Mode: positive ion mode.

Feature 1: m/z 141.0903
strong (>30%): 141.091 [precursor] 97.065 [C6H9O+ (C2H4O lost)]
medium (5-30%): 98.057 86.094 123.078 95.086 [C7H11+ (CH2O2 lost)] 116.090
Result: The ion is C8H13O2+. Retention 2.0 min.
Candidates for C8H12O2 [M+H]+, with the chance of each: 7a-methyl-2,3,3a,4-tetrahydrofuro[2,3-b]pyran, CC12OC=CCC1CCO2 7% | 2,3,5,6,7,8-hexahydro-1,4-benzodioxine, C1CCC2=C(C1)OCCO2 4% | 1,4-dioxaspiro[4.5]dec-6-ene, C1=CC2(CCC1)OCCO2 3% | other 86%

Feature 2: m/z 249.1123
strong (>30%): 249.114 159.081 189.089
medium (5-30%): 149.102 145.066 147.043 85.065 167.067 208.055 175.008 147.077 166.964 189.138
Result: Unassigned. Retention 2.8 min.

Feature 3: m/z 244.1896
strong (>30%): 226.180 [C13H24NO2+ (H2O lost)]
medium (5-30%): 225.161 95.086 [C7H11+] 226.212 159.121 227.175 107.085 [C8H11+] 215.053 181.157 190.155 173.133 [C13H17+ (H9NO3 lost)] 230.811
Result: C13H26NO3+; most likely C13H25NO3 as [M+H]+. No structure assigned. Retention 4.2 min.
Candidates for C13H25NO3 [M+H]+, with the chance of each: N-Undecanoylglycine, CCCCCCCCCCC(=O)NCC(=O)O 38% | other 62%

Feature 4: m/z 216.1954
strong (>30%): 216.197 [precursor]
medium (5-30%): 199.169 [C12H23O2+ (NH3 lost)] 183.099 101.058 [C5H9O2+] 198.176
Result: The ion is C12H26NO2+. Retention 4.6 min.

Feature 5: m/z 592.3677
strong (>30%): 557.334 [C29H49O10+ (H2O + NH3 lost)] 227.128 [C12H19O4+] 387.239 [C20H35O7+] 369.229 [C20H33O6+] 575.341 [C29H51O11+ (NH3 lost)] 189.114 [C12H15NO+•]
medium (5-30%): 539.320 [C29H47O9+ (2 H2O + NH3 lost)] 415.239 388.239 245.140 [C12H21O5+] 558.341 [C29H50O10+•] 589.376 125.095 540.323
Result: The ion is C29H54NO11+. Retention 5.2 min.

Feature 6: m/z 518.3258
strong (>30%): 518.322 [precursor] 184.072 [C5H15NO4P+] 104.108 [C5H14NO+]
medium (5-30%): 117.091 [C6H13O2+] 193.090 107.087 377.271 [C23H37O4+] 133.076 317.165 229.201 341.131 265.184 [C19H23N+•] 427.210 207.176 [C14H23O+]
Result: [M+H]+ of LPC 18:3, C26H48NO7P (rule-based lipid annotation). Retention 5.5 min.

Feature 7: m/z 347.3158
strong (>30%): 347.314 [precursor] 89.058 151.095 [C6H15O4+]
medium (5-30%): 133.086 267.055 83.084 [C6H11+] 286.278 113.128 222.118 229.196 201.081 173.135 95.080 125.132 [C9H17+]
Result: The ion is C20H43O4+. May be an in-source fragment. Retention 6.7 min.

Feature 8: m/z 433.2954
strong (>30%): 149.023 [C8H5O3+]
medium (5-30%): 141.129 167.035 275.163 [C17H23O3+] 283.265 [C18H35O2+] 389.350 83.086 [C6H11+] 96.093 123.118 [C9H15+] 431.280 431.332 284.265 385.316 293.166
Result: The ion is C26H41O5+. Class: Benzene and substituted derivatives. Retention 7.6 min.

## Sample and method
Organism: Homo sapiens
Mass spectrometer: maXis
Study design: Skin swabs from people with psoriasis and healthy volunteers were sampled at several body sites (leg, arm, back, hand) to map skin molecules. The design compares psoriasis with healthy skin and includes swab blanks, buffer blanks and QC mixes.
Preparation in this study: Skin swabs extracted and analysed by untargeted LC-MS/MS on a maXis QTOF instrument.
Material: skin swab
Clinical group: healthy
Dataset: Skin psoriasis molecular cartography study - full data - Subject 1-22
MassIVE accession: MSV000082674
